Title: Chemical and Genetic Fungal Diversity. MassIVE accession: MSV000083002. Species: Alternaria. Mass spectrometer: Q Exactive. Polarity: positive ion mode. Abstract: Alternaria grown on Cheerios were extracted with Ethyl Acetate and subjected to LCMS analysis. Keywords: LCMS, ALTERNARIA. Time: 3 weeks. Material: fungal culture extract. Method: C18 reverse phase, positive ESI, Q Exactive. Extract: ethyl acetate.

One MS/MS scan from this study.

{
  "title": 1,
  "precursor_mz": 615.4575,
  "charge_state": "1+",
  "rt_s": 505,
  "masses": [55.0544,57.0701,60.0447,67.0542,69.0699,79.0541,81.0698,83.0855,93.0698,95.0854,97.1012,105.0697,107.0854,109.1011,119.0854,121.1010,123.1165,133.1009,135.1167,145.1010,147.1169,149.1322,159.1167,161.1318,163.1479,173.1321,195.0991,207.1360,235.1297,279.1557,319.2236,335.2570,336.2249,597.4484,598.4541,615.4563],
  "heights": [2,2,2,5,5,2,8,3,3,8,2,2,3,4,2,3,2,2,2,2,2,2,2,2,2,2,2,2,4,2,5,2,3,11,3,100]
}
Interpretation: The ion is C36H64NaO6+. Another ion of the same compound would help confirm this. (p = 0.94).
Peaks: m/z 55.0544 C4H7+ | m/z 57.0701 C4H9+ | m/z 67.0542 C5H7+ | m/z 69.0699 C5H9+ | m/z 79.0541 C6H7+ | m/z 81.0698 C6H9+ | m/z 83.0855 C6H11+ | m/z 93.0698 C7H9+ | m/z 95.0854 C7H11+ | m/z 97.1012 C7H13+ | m/z 105.0697 C8H9+ | m/z 107.0854 C8H11+ | m/z 109.1011 C8H13+ | m/z 119.0854 C9H11+ | m/z 123.1165 C9H15+ | m/z 133.1009 C10H13+ | m/z 135.1167 C10H15+ | m/z 145.1010 C11H13+ | m/z 147.1169 C11H15+ | m/z 149.1322 C11H17+ | m/z 159.1167 C12H15+ | m/z 161.1318 C12H17+ | m/z 163.1479 C12H19+ | m/z 173.1321 C13H17+ | m/z 195.0991 C9H16NaO3+ | m/z 207.1360 C11H20NaO2+ | m/z 235.1297 C12H20NaO3+ | m/z 279.1557 C14H24NaO4+ | m/z 319.2236 C18H32NaO3+ | m/z 335.2570 C21H35O3+ | m/z 597.4484 C36H62NaO5+ (loss of H2O) | m/z 615.4563 C36H64NaO6+ (precursor)
